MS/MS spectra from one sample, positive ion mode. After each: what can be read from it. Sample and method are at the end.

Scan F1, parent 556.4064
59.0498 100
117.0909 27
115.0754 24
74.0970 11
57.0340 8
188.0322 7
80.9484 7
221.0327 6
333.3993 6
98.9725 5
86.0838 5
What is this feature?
Likely formula C27H54O10 ([M+NH4]+, ion C27H58NO10+). Likely class: Organooxygen compounds. Observed at 4.0 min.
Structure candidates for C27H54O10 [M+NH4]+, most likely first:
CC(O)COC(C)COC(C)COC(C)COC(C)COC(C)COC(C)COC(C)COCC1CO1 (in silico) (11%)
CC(CO)OCC(C)OCC(C)OCC(C)OCC(C)OCC(C)OCC(C)OCC(C)OCC1CO1 (in silico) (3%)
something else (86%)
Peak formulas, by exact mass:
m/z 117.0909 C6H13O2+
m/z 115.0754 C6H11O2+
m/z 59.0498 C3H7O+
m/z 57.0340 C3H5O+

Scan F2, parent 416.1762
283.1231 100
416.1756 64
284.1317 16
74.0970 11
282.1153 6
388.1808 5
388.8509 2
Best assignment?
Formula only (level 4): C28H21N3O, [M+H]+. Observed at 3.9 min.
Peak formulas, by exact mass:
m/z 416.1756 C28H22N3O+ precursor
m/z 388.1808 C27H22N3+ (CO lost)
m/z 284.1317 C20H16N2+•
m/z 283.1231 C20H15N2+

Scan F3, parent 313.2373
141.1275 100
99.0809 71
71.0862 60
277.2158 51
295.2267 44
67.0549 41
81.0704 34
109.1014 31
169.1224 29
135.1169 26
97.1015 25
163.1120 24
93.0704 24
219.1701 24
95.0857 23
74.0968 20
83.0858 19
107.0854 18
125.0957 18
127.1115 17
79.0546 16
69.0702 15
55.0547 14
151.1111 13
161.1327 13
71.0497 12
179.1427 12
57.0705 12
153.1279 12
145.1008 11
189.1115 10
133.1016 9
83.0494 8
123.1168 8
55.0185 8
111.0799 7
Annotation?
Ion formula C18H33O4+; adduct and structure open. Observed at 3.8 min.
Peak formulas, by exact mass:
m/z 295.2267 C18H31O3+ (H2O lost)
m/z 277.2158 C18H29O2+ (2 H2O lost)
m/z 179.1427 C12H19O+
m/z 169.1224 C10H17O2+
m/z 163.1120 C11H15O+
m/z 161.1327 C12H17+
m/z 153.1279 C10H17O+
m/z 151.1111 C10H15O+
m/z 145.1008 C11H13+
m/z 141.1275 C9H17O+
m/z 135.1169 C10H15+
m/z 133.1016 C10H13+
m/z 127.1115 C8H15O+
m/z 125.0957 C8H13O+
m/z 123.1168 C9H15+
m/z 111.0799 C7H11O+
m/z 109.1014 C8H13+
m/z 107.0854 C8H11+
m/z 99.0809 C6H11O+
m/z 97.1015 C7H13+
m/z 95.0857 C7H11+
m/z 93.0704 C7H9+
m/z 83.0858 C6H11+
m/z 83.0494 C5H7O+
m/z 81.0704 C6H9+
m/z 79.0546 C6H7+
m/z 71.0862 C5H11+
m/z 71.0497 C4H7O+
m/z 69.0702 C5H9+
m/z 67.0549 C5H7+
m/z 57.0705 C4H9+
m/z 55.0547 C4H7+
m/z 55.0185 C3H3O+

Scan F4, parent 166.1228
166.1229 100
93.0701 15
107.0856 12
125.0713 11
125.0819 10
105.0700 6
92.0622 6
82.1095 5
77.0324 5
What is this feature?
Ion formula C10H16NO+; adduct and structure open. Observed at 0.3 min.
Peak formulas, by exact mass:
m/z 166.1229 C10H16NO+ precursor
m/z 107.0856 C8H11+ (C2H5NO lost)
m/z 105.0700 C8H9+ (C2H7NO lost)
m/z 93.0701 C7H9+ (C3H7NO lost)
m/z 92.0622 C7H8+•

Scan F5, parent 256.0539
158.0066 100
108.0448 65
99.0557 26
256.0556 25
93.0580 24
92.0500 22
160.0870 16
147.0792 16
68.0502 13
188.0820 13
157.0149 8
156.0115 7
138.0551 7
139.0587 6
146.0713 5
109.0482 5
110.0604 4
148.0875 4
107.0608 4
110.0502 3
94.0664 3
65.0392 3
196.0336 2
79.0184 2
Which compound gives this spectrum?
Formula C13H9N3OS ([M+H]+), rings plus double bonds: 11. No structure assigned. Observed at 2.1 min.
Peak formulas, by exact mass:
m/z 256.0556 C13H10N3OS+ precursor
m/z 108.0448 C6H6NO+
m/z 92.0500 C6H6N+

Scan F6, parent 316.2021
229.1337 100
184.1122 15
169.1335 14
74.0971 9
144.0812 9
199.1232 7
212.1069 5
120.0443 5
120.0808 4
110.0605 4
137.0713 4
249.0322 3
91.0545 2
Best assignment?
Level 4: C18H25N3O2 | [M+H]+. Observed at 3.3 min.
Peak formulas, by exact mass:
m/z 229.1337 C14H17N2O+ (C4H9NO lost)
m/z 212.1069 C14H14NO+
m/z 199.1232 C13H15N2+
m/z 184.1122 C13H14N+
m/z 169.1335 C9H17N2O+
m/z 144.0812 C10H10N+
m/z 120.0808 C8H10N+
m/z 120.0443 C7H6NO+
m/z 110.0605 C6H8NO+
m/z 74.0971 C4H12N+

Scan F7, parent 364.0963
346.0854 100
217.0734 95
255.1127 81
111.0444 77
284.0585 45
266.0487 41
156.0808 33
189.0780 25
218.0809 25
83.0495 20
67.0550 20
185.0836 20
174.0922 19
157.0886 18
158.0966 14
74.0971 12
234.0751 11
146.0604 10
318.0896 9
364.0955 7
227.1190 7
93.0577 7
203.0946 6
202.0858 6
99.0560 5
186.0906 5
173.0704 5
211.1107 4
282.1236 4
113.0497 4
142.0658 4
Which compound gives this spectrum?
Likely formula C16H17N3O5S ([M+H]+, ion C16H18N3O5S+). Observed at 3.3 min.
Peak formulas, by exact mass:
m/z 364.0955 C16H18N3O5S+ precursor
m/z 346.0854 C16H16N3O4S+ (H2O lost)
m/z 284.0585 C12H14NO5S+ (C4H4N2 lost)
m/z 282.1236 C16H16N3O2+ (H2O3S lost)
m/z 266.0487 C12H12NO4S+ (C4H6N2O lost)
m/z 255.1127 C15H15N2O2+
m/z 227.1190 C14H15N2O+
m/z 218.0809 C12H12NO3+
m/z 217.0734 C12H11NO3+•
m/z 202.0858 C12H12NO2+
m/z 189.0780 C11H11NO2+•
m/z 185.0836 C12H11NO+•
m/z 174.0922 C11H12NO+
m/z 173.0704 C10H9N2O+
m/z 158.0966 C11H12N+
m/z 157.0886 C11H11N+•
m/z 156.0808 C11H10N+
m/z 146.0604 C9H8NO+
m/z 111.0444 C6H7O2+
m/z 99.0560 C4H7N2O+
m/z 83.0495 C5H7O+
m/z 74.0971 C4H12N+
m/z 67.0550 C5H7+

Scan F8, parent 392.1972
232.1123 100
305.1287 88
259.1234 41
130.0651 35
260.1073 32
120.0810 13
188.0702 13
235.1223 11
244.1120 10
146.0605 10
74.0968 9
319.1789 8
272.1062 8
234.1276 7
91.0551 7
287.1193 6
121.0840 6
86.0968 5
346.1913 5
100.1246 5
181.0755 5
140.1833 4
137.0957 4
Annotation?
Likely formula C23H25N3O3 ([M+H]+, ion C23H26N3O3+). Observed at 4.5 min.
Peak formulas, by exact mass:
m/z 346.1913 C22H24N3O+ (CH2O2 lost)
m/z 305.1287 C19H17N2O2+ (C4H9NO lost)
m/z 287.1193 C19H15N2O+
m/z 260.1073 C18H14NO+
m/z 259.1234 C18H15N2+
m/z 244.1120 C18H14N+
m/z 234.1276 C17H16N+
m/z 232.1123 C17H14N+
m/z 188.0702 C11H10NO2+
m/z 181.0755 C12H9N2+
m/z 146.0605 C9H8NO+
m/z 137.0957 C9H13O+
m/z 130.0651 C9H8N+
m/z 120.0810 C8H10N+
m/z 91.0551 C7H7+
m/z 86.0968 C5H12N+
m/z 74.0968 C4H12N+

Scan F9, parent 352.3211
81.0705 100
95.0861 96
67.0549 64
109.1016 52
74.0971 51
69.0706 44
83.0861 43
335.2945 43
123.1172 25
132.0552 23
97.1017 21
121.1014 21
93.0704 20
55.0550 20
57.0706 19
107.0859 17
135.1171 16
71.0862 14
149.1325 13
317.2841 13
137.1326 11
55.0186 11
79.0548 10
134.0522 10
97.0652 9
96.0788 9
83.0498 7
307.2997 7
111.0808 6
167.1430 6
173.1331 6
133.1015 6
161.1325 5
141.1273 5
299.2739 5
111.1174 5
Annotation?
Ion formula C22H42NO2+; adduct and structure open. Observed at 5.5 min.
Peak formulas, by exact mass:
m/z 335.2945 C22H39O2+ (NH3 lost)
m/z 317.2841 C22H37O+ (H2O + NH3 lost)
m/z 307.2997 C21H39O+ (CH3NO lost)
m/z 299.2739 C22H35+ (2 H2O + NH3 lost)
m/z 173.1331 C13H17+
m/z 167.1430 C11H19O+
m/z 161.1325 C12H17+
m/z 149.1325 C11H17+
m/z 141.1273 C9H17O+
m/z 137.1326 C10H17+
m/z 135.1171 C10H15+
m/z 133.1015 C10H13+
m/z 123.1172 C9H15+
m/z 121.1014 C9H13+
m/z 111.1174 C8H15+
m/z 111.0808 C7H11O+
m/z 109.1016 C8H13+
m/z 107.0859 C8H11+
m/z 97.1017 C7H13+
m/z 97.0652 C6H9O+
m/z 95.0861 C7H11+
m/z 93.0704 C7H9+
m/z 83.0861 C6H11+
m/z 83.0498 C5H7O+
m/z 81.0705 C6H9+
m/z 79.0548 C6H7+
m/z 71.0862 C5H11+
m/z 69.0706 C5H9+
m/z 67.0549 C5H7+
m/z 57.0706 C4H9+
m/z 55.0550 C4H7+
m/z 55.0186 C3H3O+

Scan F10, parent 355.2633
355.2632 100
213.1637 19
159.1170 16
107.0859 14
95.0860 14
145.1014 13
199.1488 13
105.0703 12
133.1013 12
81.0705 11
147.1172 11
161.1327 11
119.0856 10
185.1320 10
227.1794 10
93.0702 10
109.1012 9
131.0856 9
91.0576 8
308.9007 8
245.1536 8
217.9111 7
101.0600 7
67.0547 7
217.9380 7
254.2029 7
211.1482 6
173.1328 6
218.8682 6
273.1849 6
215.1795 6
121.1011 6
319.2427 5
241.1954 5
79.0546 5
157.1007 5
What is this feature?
Ion formula C24H35O2+; adduct and structure open. Observed at 4.0 min.
Peak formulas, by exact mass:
m/z 355.2632 C24H35O2+ precursor
m/z 319.2427 C24H31+ (2 H2O lost)
m/z 273.1849 C18H25O2+ (C6H10 lost)
m/z 254.2029 C19H26+•
m/z 245.1536 C16H21O2+
m/z 241.1954 C18H25+
m/z 227.1794 C17H23+
m/z 215.1795 C16H23+
m/z 213.1637 C16H21+
m/z 211.1482 C16H19+
m/z 199.1488 C15H19+
m/z 185.1320 C14H17+
m/z 173.1328 C13H17+
m/z 161.1327 C12H17+
m/z 159.1170 C12H15+
m/z 157.1007 C12H13+
m/z 147.1172 C11H15+
m/z 145.1014 C11H13+
m/z 133.1013 C10H13+
m/z 131.0856 C10H11+
m/z 121.1011 C9H13+
m/z 119.0856 C9H11+
m/z 109.1012 C8H13+
m/z 107.0859 C8H11+
m/z 105.0703 C8H9+
m/z 101.0600 C5H9O2+
m/z 95.0860 C7H11+
m/z 93.0702 C7H9+
m/z 81.0705 C6H9+
m/z 79.0546 C6H7+
m/z 67.0547 C5H7+

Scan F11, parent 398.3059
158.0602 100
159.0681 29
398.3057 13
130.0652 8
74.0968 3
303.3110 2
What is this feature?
Ion formula probably C26H40NO2+. Observed at 6.0 min.
Structure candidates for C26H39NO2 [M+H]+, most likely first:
CCCCCCCCCCCCCCCC(=O)OCc1ccc2cccnc2c1 (in silico) (5%)
quinolin-4-ylmethyl hexadecanoate, CCCCCCCCCCCCCCCC(=O)OCc1ccnc2ccccc12 (5%)
something else (90%)
Peak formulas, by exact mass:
m/z 398.3057 C26H40NO2+ precursor
m/z 159.0681 C10H9NO+•
m/z 158.0602 C10H8NO+
m/z 130.0652 C9H8N+

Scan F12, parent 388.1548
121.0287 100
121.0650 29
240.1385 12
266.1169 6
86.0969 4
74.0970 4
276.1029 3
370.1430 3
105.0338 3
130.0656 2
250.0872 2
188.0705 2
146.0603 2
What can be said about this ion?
Ion formula probably C24H22NO4+. Observed at 3.4 min.
Peak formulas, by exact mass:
m/z 240.1385 C16H18NO+
m/z 121.0650 C8H9O+
m/z 121.0287 C7H5O2+
m/z 86.0969 C5H12N+
m/z 74.0970 C4H12N+

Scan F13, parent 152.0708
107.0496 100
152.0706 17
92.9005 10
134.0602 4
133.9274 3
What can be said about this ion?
Ion formula C8H10NO2+; adduct and structure open. Observed at 0.5 min.
Peak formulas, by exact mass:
m/z 152.0706 C8H10NO2+ precursor
m/z 134.0602 C8H8NO+ (H2O lost)
m/z 107.0496 C7H7O+ (CH3NO lost)

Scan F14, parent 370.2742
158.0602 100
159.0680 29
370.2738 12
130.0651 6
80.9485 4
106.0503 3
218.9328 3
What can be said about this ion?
C24H36NO2+ fits the precursor and fragments; [M+H]+ of C24H35NO2. Structure not assigned. Observed at 5.4 min.
Peak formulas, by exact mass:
m/z 370.2738 C24H36NO2+ precursor
m/z 159.0680 C10H9NO+•
m/z 158.0602 C10H8NO+
m/z 130.0651 C9H8N+

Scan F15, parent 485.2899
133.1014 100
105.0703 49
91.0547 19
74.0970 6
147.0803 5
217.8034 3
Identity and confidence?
Ion formula C29H41O6+; adduct and structure open. Observed at 5.3 min.
Peak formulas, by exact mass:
m/z 147.0803 C10H11O+
m/z 133.1014 C10H13+
m/z 105.0703 C8H9+
m/z 91.0547 C7H7+

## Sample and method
Sample origin: Bacillus subtilis
Treatment: sulfamethoxazole
Data set: ChemProp2-Xenobiotic Metabolism
Tags: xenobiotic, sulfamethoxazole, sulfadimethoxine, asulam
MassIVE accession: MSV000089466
